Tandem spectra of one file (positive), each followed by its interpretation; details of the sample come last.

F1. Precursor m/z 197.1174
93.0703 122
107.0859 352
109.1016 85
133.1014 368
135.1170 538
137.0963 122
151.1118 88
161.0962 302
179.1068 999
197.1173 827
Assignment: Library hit: Loliolide; C11H16O3; [M+H]+; C1C(O)CC2(C)OC(=O)C=C2C1(C)C. Observed at 8.2 min.
Peak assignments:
197.1173 C11H17O3+ precursor
179.1068 C11H15O2+
161.0962 C11H13O+
151.1118 C10H15O+
137.0963 C9H13O+
135.1170 C10H15+
133.1014 C10H13+
109.1016 C8H13+
107.0859 C8H11+
93.0703 C7H9+

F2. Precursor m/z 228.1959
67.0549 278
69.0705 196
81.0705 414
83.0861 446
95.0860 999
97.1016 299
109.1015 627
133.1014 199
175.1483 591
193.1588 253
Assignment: Composition C13H26NO2+; not identified further. (p = 1.00). Observed at 8.0 min.
Peak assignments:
193.1588 C13H21O+
175.1483 C13H19+
133.1014 C10H13+
109.1015 C8H13+
97.1016 C7H13+
95.0860 C7H11+
83.0861 C6H11+
81.0705 C6H9+
69.0705 C5H9+
67.0549 C5H7+

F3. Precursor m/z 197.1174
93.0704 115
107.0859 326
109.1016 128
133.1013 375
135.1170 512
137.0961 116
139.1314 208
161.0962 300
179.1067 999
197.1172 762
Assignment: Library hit: Loliolide; C11H16O3; [M+H]+; OC1CC(C)(C)C2=CC(=O)OC2(C)C1. Observed at 8.3 min.
Peak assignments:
197.1172 C11H17O3+ precursor
179.1067 C11H15O2+
161.0962 C11H13O+
137.0961 C9H13O+
135.1170 C10H15+
133.1013 C10H13+
109.1016 C8H13+
107.0859 C8H11+
93.0704 C7H9+

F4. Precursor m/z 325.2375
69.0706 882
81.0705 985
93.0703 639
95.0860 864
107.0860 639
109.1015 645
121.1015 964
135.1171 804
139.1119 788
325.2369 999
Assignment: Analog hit: Sterebin A | CC(=O)C=CC1C(C)(O)C(O)C(O)C2C(C)(C)CCCC21C | [M+H]+ | delta +14.0157 | +CH2. Ion C19H33O4+, neutral C19H32O4. Reads as one more CH2 (methylated form or homolog). Treat the relationship as a lead only. Observed at 8.2 min.
Peak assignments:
325.2369 C19H33O4+ precursor
139.1119 C9H15O+
135.1171 C10H15+
121.1015 C9H13+
109.1015 C8H13+
107.0860 C8H11+
95.0860 C7H11+
93.0703 C7H9+
81.0705 C6H9+
69.0706 C5H9+

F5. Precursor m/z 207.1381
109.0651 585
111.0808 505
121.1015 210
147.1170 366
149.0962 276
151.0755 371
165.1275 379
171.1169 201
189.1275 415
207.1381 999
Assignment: Composition C13H19O2+; not identified further. (p = 1.00). Observed at 7.6 min.
Ranked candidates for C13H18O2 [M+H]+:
4-Oxo-b-ionone, CC(=O)C=CC1=C(C)C(=O)CCC1(C)C 0.06
CC1=CCC2(O1)C(C)=CC(=O)CC2(C)C 0.04
3,5,5-trimethyl-4-[(E)-3-oxobut-1-enyl]cyclohex-3-en-1-one, CC(=O)C=CC1=C(C)CC(=O)CC1(C)C 0.04
none of these 0.86
Peak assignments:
207.1381 C13H19O2+ precursor
189.1275 C13H17O+
171.1169 C13H15+
165.1275 C11H17O+
151.0755 C9H11O2+
149.0962 C10H13O+
147.1170 C11H15+
121.1015 C9H13+
111.0808 C7H11O+
109.0651 C7H9O+

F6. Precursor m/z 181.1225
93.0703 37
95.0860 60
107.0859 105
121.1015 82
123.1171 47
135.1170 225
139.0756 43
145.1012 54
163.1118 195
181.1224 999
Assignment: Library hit: Dihydroactinidiolide; C11H16O2; [M+H]+; CC1(C)CCCC2(C)OC(=O)C=C12. Observed at 8.2 min.
Peak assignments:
181.1224 C11H17O2+ precursor
163.1118 C11H15O+
145.1012 C11H13+
139.0756 C8H11O2+
135.1170 C10H15+
121.1015 C9H13+
107.0859 C8H11+
95.0860 C7H11+
93.0703 C7H9+

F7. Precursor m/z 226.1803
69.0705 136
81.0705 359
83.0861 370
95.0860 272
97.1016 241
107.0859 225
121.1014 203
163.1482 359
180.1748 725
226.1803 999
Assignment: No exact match. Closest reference: FA 13:1;O2 ([M+H-H2O]+ 227.1642), shifted by -0.9840 (+HN -O). That gives C13H24NO2+. Most simply O replaced by NH (such as acid to amide), position undetermined. The formula is firmer than the structure. Observed at 7.5 min.
Peak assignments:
226.1803 C13H24NO2+ precursor
180.1748 C12H22N+
163.1482 C12H19+
121.1014 C9H13+
107.0859 C8H11+
97.1016 C7H13+
95.0860 C7H11+
83.0861 C6H11+
81.0705 C6H9+
69.0705 C5H9+

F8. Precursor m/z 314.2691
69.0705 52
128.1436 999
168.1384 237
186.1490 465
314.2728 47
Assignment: Composition C18H36NO3+; not identified further. (p = 0.99). Observed at 7.6 min.
Peak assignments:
314.2728 C18H36NO3+ precursor
186.1490 C10H20NO2+
168.1384 C10H18NO+
128.1436 C8H18N+
69.0705 C5H9+

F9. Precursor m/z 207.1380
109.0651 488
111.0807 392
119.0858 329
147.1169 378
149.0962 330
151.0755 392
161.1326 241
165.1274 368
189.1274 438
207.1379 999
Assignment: Composition C13H19O2+; not identified further. (p = 1.00). Observed at 8.0 min.
Peak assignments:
207.1379 C13H19O2+ precursor
189.1274 C13H17O+
165.1274 C11H17O+
161.1326 C12H17+
151.0755 C9H11O2+
149.0962 C10H13O+
147.1169 C11H15+
119.0858 C9H11+
111.0807 C7H11O+
109.0651 C7H9O+

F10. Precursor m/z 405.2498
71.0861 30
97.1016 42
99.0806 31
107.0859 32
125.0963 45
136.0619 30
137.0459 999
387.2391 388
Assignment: Ion C21H33N4O4+, likely [M+H]+ of C21H32N4O4; structure open. (p = 0.80). Observed at 7.9 min.
Ranked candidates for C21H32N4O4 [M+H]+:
O=C(O)CCCCCCCCCCCCCCC(=O)n1cnc2c(=O)[nH]cnc21 (in silico) 0.07
CCCCCCC(C(=O)CCCCCCCC(=O)O)n1cnc2c(=O)[nH]cnc21 (in silico) 0.03
none of these 0.90
Peak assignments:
387.2391 C21H31N4O3+
137.0459 C5H5N4O+
125.0963 C8H13O+
97.1016 C7H13+

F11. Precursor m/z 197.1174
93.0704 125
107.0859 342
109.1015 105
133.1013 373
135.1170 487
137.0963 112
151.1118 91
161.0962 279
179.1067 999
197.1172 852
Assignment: Loliolide, C11H16O3, [M+H]+, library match (level 2). SMILES CC1(C)CC(O)CC2(C)OC(=O)C=C12. Observed at 8.1 min.
Peak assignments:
197.1172 C11H17O3+ precursor
179.1067 C11H15O2+
161.0962 C11H13O+
151.1118 C10H15O+
137.0963 C9H13O+
135.1170 C10H15+
133.1013 C10H13+
109.1015 C8H13+
107.0859 C8H11+
93.0704 C7H9+

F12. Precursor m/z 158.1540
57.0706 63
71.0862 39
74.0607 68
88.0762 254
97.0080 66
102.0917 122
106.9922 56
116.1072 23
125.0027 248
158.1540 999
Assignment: Ion C9H20NO+, likely [M+H]+ of C9H19NO; structure open. (p = 0.94). Observed at 7.9 min.
Ranked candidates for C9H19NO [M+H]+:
Nonanamide, CCCCCCCCC(N)=O 0.23
none of these 0.77
Peak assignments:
158.1540 C9H20NO+ precursor
116.1072 C6H14NO+
102.0917 C5H12NO+
88.0762 C4H10NO+
74.0607 C3H8NO+
71.0862 C5H11+
57.0706 C4H9+

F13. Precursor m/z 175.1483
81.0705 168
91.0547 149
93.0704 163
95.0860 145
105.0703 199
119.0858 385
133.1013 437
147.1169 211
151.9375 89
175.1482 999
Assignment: Composition C13H19+; not identified further. Possibly formed in the source. (p = 1.00). Observed at 8.2 min.
Peak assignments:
175.1482 C13H19+ precursor
147.1169 C11H15+
133.1013 C10H13+
119.0858 C9H11+
105.0703 C8H9+
95.0860 C7H11+
93.0704 C7H9+
91.0547 C7H7+
81.0705 C6H9+

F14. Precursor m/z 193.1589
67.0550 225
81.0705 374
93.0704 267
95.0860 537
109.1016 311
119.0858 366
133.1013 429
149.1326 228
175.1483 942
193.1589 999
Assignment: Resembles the [M+H-2H2O]+ spectrum of 12-Hydroxy lauric acid (O=C(O)CCCCCCCCCCCO, m/z 181.1587); the precursor differs by +C. Ion formula C13H21O+. Observed at 8.1 min.
Peak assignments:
193.1589 C13H21O+ precursor
175.1483 C13H19+
149.1326 C11H17+
133.1013 C10H13+
119.0858 C9H11+
109.1016 C8H13+
95.0860 C7H11+
93.0704 C7H9+
81.0705 C6H9+
67.0550 C5H7+

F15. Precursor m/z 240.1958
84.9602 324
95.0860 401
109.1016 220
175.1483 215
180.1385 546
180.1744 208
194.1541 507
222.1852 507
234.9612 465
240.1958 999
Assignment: Best ion formula, uncertain: C14H26NO2+. (p = 0.81). Observed at 7.7 min.
Peak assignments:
240.1958 C14H26NO2+ precursor
222.1852 C14H24NO+
194.1541 C12H20NO+
180.1744 C12H22N+
180.1385 C11H18NO+
175.1483 C13H19+
109.1016 C8H13+
95.0860 C7H11+

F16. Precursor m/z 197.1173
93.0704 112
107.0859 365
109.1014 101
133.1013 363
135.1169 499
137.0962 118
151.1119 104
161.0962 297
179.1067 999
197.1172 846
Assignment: Level 2: Loliolide | C11H16O3 | [M+H]+ | OC1CC(C)(C)C2=CC(=O)OC2(C)C1. Observed at 7.9 min.
Peak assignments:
197.1172 C11H17O3+ precursor
179.1067 C11H15O2+
161.0962 C11H13O+
151.1119 C10H15O+
137.0962 C9H13O+
135.1169 C10H15+
133.1013 C10H13+
109.1014 C8H13+
107.0859 C8H11+
93.0704 C7H9+

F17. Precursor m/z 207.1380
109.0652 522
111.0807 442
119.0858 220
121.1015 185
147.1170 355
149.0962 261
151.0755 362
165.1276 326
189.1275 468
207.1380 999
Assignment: Composition C13H19O2+; not identified further. (p = 1.00). Observed at 7.8 min.
Peak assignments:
207.1380 C13H19O2+ precursor
189.1275 C13H17O+
165.1276 C11H17O+
151.0755 C9H11O2+
149.0962 C10H13O+
147.1170 C11H15+
121.1015 C9H13+
119.0858 C9H11+
111.0807 C7H11O+
109.0652 C7H9O+

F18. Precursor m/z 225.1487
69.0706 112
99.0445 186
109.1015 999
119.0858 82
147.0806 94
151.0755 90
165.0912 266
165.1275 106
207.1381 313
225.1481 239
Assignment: Ion C13H21O3+, likely [M+H]+ of C13H20O3; structure open. (p = 0.73). Observed at 8.2 min.
Peak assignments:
225.1481 C13H21O3+ precursor
207.1381 C13H19O2+
165.1275 C11H17O+
165.0912 C10H13O2+
151.0755 C9H11O2+
147.0806 C10H11O+
119.0858 C9H11+
109.1015 C8H13+
99.0445 C5H7O2+
69.0706 C5H9+

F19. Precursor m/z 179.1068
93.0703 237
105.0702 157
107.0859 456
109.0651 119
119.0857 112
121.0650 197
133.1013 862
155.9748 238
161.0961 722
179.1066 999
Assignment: Ion C11H15O2+, likely [M+H]+ of C11H14O2; structure open. (p = 0.76). Observed at 7.6 min.
Ranked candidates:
Loliolide, CC1(C)CC(O)CC2(C)OC(=O)C=C12 as [M+H-H2O]+ 0.19
4a,7-dimethyl-6,8a-dihydro-5H-chromen-2-one, CC1=CC2OC(=O)C=CC2(C)CC1 as [M+H]+ 0.04
none of these 0.77
Peak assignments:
179.1066 C11H15O2+ precursor
161.0961 C11H13O+
133.1013 C10H13+
121.0650 C8H9O+
119.0857 C9H11+
109.0651 C7H9O+
107.0859 C8H11+
105.0702 C8H9+
93.0703 C7H9+

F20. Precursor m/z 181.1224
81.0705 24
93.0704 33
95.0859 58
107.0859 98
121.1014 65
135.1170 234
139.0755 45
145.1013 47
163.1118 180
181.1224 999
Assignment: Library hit: Dihydroactinidiolide; C11H16O2; [M+H]+; CC1(C)CCCC2(C)OC(=O)C=C12. Observed at 8.1 min.
Peak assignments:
181.1224 C11H17O2+ precursor
163.1118 C11H15O+
145.1013 C11H13+
139.0755 C8H11O2+
135.1170 C10H15+
121.1014 C9H13+
107.0859 C8H11+
95.0859 C7H11+
93.0704 C7H9+
81.0705 C6H9+

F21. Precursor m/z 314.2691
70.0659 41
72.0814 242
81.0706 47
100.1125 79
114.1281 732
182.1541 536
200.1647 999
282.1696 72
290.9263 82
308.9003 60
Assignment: Composition C18H36NO3+; not identified further. (p = 0.99). Observed at 7.5 min.
Peak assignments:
200.1647 C11H22NO2+
182.1541 C11H20NO+
114.1281 C7H16N+
100.1125 C6H14N+
81.0706 C6H9+
72.0814 C4H10N+
70.0659 C4H8N+

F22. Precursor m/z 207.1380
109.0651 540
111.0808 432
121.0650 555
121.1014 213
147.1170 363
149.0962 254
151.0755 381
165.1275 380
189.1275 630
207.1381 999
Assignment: Composition C13H19O2+; not identified further. (p = 1.00). Observed at 7.7 min.
Ranked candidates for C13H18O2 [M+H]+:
4-Oxo-b-ionone, CC(=O)C=CC1=C(C)C(=O)CCC1(C)C 0.06
CC1=CCC2(O1)C(C)=CC(=O)CC2(C)C 0.04
3,5,5-trimethyl-4-[(E)-3-oxobut-1-enyl]cyclohex-3-en-1-one, CC(=O)C=CC1=C(C)CC(=O)CC1(C)C 0.04
none of these 0.86
Peak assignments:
207.1381 C13H19O2+ precursor
189.1275 C13H17O+
165.1275 C11H17O+
151.0755 C9H11O2+
149.0962 C10H13O+
147.1170 C11H15+
121.1014 C9H13+
121.0650 C8H9O+
111.0808 C7H11O+
109.0651 C7H9O+

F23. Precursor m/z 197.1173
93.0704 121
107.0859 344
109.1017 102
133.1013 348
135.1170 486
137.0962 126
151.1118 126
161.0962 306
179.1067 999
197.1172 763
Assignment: Level 2: Loliolide | C11H16O3 | [M+H]+ | CC1(C)CC(O)CC2(C)OC(=O)C=C12. Observed at 7.8 min.
Peak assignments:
197.1172 C11H17O3+ precursor
179.1067 C11H15O2+
161.0962 C11H13O+
151.1118 C10H15O+
137.0962 C9H13O+
135.1170 C10H15+
133.1013 C10H13+
109.1017 C8H13+
107.0859 C8H11+
93.0704 C7H9+

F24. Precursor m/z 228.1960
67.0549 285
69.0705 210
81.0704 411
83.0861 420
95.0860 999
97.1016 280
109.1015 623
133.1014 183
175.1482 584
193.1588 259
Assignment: Composition C13H26NO2+; not identified further. (p = 1.00). Observed at 8.3 min.
Peak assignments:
193.1588 C13H21O+
175.1482 C13H19+
133.1014 C10H13+
109.1015 C8H13+
97.1016 C7H13+
95.0860 C7H11+
83.0861 C6H11+
81.0704 C6H9+
69.0705 C5H9+
67.0549 C5H7+

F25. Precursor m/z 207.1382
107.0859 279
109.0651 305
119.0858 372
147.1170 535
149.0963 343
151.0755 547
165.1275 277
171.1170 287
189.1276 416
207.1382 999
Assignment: Composition C13H19O2+; not identified further. (p = 1.00). Observed at 8.2 min.
Peak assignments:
207.1382 C13H19O2+ precursor
189.1276 C13H17O+
171.1170 C13H15+
165.1275 C11H17O+
151.0755 C9H11O2+
149.0963 C10H13O+
147.1170 C11H15+
119.0858 C9H11+
109.0651 C7H9O+
107.0859 C8H11+

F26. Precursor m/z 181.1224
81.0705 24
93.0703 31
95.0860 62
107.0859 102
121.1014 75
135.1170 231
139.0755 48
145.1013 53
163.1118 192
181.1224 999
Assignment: Dihydroactinidiolide, C11H16O2, [M+H]+, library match (level 2). SMILES C1(C)(C)CCCC2(C)OC(=O)C=C12. Observed at 8.0 min.
Peak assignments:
181.1224 C11H17O2+ precursor
163.1118 C11H15O+
145.1013 C11H13+
139.0755 C8H11O2+
135.1170 C10H15+
121.1014 C9H13+
107.0859 C8H11+
95.0860 C7H11+
93.0703 C7H9+
81.0705 C6H9+

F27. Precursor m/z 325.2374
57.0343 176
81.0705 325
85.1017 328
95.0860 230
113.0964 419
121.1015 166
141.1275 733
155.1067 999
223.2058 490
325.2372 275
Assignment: Best ion formula, uncertain: C19H33O4+. (p = 0.88). Observed at 8.0 min.
Peak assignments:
325.2372 C19H33O4+ precursor
223.2058 C15H27O+
155.1067 C9H15O2+
141.1275 C9H17O+
121.1015 C9H13+
113.0964 C7H13O+
95.0860 C7H11+
85.1017 C6H13+
81.0705 C6H9+
57.0343 C3H5O+

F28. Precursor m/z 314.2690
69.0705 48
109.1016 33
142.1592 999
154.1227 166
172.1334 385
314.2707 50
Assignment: Composition C18H36NO3+; not identified further. (p = 0.99). Observed at 7.8 min.
Peak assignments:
314.2707 C18H36NO3+ precursor
172.1334 C9H18NO2+
154.1227 C9H16NO+
142.1592 C9H20N+
69.0705 C5H9+

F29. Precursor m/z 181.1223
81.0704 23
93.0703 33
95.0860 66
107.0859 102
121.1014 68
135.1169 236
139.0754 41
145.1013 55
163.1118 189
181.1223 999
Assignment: Dihydroactinidiolide, C11H16O2, [M+H]+, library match (level 2). SMILES CC1(C)CCCC2(C)OC(=O)C=C12. Observed at 7.7 min.
Peak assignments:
181.1223 C11H17O2+ precursor
163.1118 C11H15O+
145.1013 C11H13+
139.0754 C8H11O2+
135.1169 C10H15+
121.1014 C9H13+
107.0859 C8H11+
95.0860 C7H11+
93.0703 C7H9+
81.0704 C6H9+

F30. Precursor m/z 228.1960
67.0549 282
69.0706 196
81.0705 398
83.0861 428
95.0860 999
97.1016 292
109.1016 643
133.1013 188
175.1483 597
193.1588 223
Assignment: Composition C13H26NO2+; not identified further. (p = 1.00). Observed at 8.2 min.
Peak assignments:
193.1588 C13H21O+
175.1483 C13H19+
133.1013 C10H13+
109.1016 C8H13+
97.1016 C7H13+
95.0860 C7H11+
83.0861 C6H11+
81.0705 C6H9+
69.0706 C5H9+
67.0549 C5H7+

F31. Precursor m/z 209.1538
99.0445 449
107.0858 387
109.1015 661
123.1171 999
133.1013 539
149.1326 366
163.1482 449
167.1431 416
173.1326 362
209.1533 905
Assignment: Composition C13H21O2+; not identified further. (p = 1.00). Observed at 8.3 min.
Peak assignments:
209.1533 C13H21O2+ precursor
173.1326 C13H17+
167.1431 C11H19O+
163.1482 C12H19+
149.1326 C11H17+
133.1013 C10H13+
123.1171 C9H15+
109.1015 C8H13+
107.0858 C8H11+
99.0445 C5H7O2+

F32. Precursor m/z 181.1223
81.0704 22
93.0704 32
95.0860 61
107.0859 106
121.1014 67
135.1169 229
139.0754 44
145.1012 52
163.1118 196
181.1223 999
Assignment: C11H16O2, seen as [M+H]+. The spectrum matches Dihydroactinidiolide, CC1(C)CCCC2(C)OC(=O)C=C12 (MSI level 2). Observed at 7.9 min.
Peak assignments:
181.1223 C11H17O2+ precursor
163.1118 C11H15O+
145.1012 C11H13+
139.0754 C8H11O2+
135.1169 C10H15+
121.1014 C9H13+
107.0859 C8H11+
95.0860 C7H11+
93.0704 C7H9+
81.0704 C6H9+

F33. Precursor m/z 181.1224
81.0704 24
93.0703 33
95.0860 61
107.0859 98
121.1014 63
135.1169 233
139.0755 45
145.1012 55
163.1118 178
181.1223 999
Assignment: [M+H]+ of Dihydroactinidiolide (C11H16O2); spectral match. CC1(C)CCCC2(C)OC(=O)C=C12. Observed at 7.8 min.
Peak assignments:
181.1223 C11H17O2+ precursor
163.1118 C11H15O+
145.1012 C11H13+
139.0755 C8H11O2+
135.1169 C10H15+
121.1014 C9H13+
107.0859 C8H11+
95.0860 C7H11+
93.0703 C7H9+
81.0704 C6H9+

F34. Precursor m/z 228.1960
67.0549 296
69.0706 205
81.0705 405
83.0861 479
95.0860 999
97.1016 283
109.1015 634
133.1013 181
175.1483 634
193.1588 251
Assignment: Composition C13H26NO2+; not identified further. Likely class: Fatty Acyls. (p = 1.00). Observed at 8.1 min.
Peak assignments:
193.1588 C13H21O+
175.1483 C13H19+
133.1013 C10H13+
109.1015 C8H13+
97.1016 C7H13+
95.0860 C7H11+
83.0861 C6H11+
81.0705 C6H9+
69.0706 C5H9+
67.0549 C5H7+

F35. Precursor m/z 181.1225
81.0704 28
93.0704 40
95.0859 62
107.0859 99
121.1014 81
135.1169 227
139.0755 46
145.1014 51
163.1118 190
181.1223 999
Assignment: [M+H]+, C11H16O2, CC1(C)CCCC2(C)OC(=O)C=C12, Dihydroactinidiolide [level 2]. Observed at 8.4 min.
Peak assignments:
181.1223 C11H17O2+ precursor
163.1118 C11H15O+
145.1014 C11H13+
139.0755 C8H11O2+
135.1169 C10H15+
121.1014 C9H13+
107.0859 C8H11+
95.0859 C7H11+
93.0704 C7H9+
81.0704 C6H9+

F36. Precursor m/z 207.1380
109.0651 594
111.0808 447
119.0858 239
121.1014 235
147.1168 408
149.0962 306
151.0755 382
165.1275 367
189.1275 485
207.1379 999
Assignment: Composition C13H19O2+; not identified further. (p = 1.00). Observed at 7.9 min.
Ranked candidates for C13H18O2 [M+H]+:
4-Oxo-b-ionone, CC(=O)C=CC1=C(C)C(=O)CCC1(C)C 0.06
CC1=CCC2(O1)C(C)=CC(=O)CC2(C)C 0.04
3,5,5-trimethyl-4-[(E)-3-oxobut-1-enyl]cyclohex-3-en-1-one, CC(=O)C=CC1=C(C)CC(=O)CC1(C)C 0.04
none of these 0.86
Peak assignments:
207.1379 C13H19O2+ precursor
189.1275 C13H17O+
165.1275 C11H17O+
151.0755 C9H11O2+
149.0962 C10H13O+
147.1168 C11H15+
121.1014 C9H13+
119.0858 C9H11+
111.0808 C7H11O+
109.0651 C7H9O+

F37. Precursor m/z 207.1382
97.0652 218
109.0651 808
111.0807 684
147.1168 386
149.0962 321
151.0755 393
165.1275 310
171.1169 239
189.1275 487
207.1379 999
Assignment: Composition C13H19O2+; not identified further. (p = 1.00). Observed at 7.5 min.
Ranked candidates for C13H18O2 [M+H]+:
4-Oxo-b-ionone, CC(=O)C=CC1=C(C)C(=O)CCC1(C)C 0.06
CC1=CCC2(O1)C(C)=CC(=O)CC2(C)C 0.04
3,5,5-trimethyl-4-[(E)-3-oxobut-1-enyl]cyclohex-3-en-1-one, CC(=O)C=CC1=C(C)CC(=O)CC1(C)C 0.04
none of these 0.86
Peak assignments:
207.1379 C13H19O2+ precursor
189.1275 C13H17O+
171.1169 C13H15+
165.1275 C11H17O+
151.0755 C9H11O2+
149.0962 C10H13O+
147.1168 C11H15+
111.0807 C7H11O+
109.0651 C7H9O+
97.0652 C6H9O+

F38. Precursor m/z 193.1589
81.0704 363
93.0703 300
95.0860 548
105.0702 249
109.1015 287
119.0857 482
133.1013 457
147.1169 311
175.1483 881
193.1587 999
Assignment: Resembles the [M+H-2H2O]+ spectrum of 12-Hydroxy lauric acid (O=C(O)CCCCCCCCCCCO, m/z 181.1587); the precursor differs by +C. Ion formula C13H21O+. The scaffold is a hypothesis. Observed at 8.2 min.
Peak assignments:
193.1587 C13H21O+ precursor
175.1483 C13H19+
147.1169 C11H15+
133.1013 C10H13+
119.0857 C9H11+
109.1015 C8H13+
105.0702 C8H9+
95.0860 C7H11+
93.0703 C7H9+
81.0704 C6H9+

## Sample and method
Source given for the study: environmental samples
Method: laboratory 7
Material: algae extract
Extract: PPL solid-phase extraction
Data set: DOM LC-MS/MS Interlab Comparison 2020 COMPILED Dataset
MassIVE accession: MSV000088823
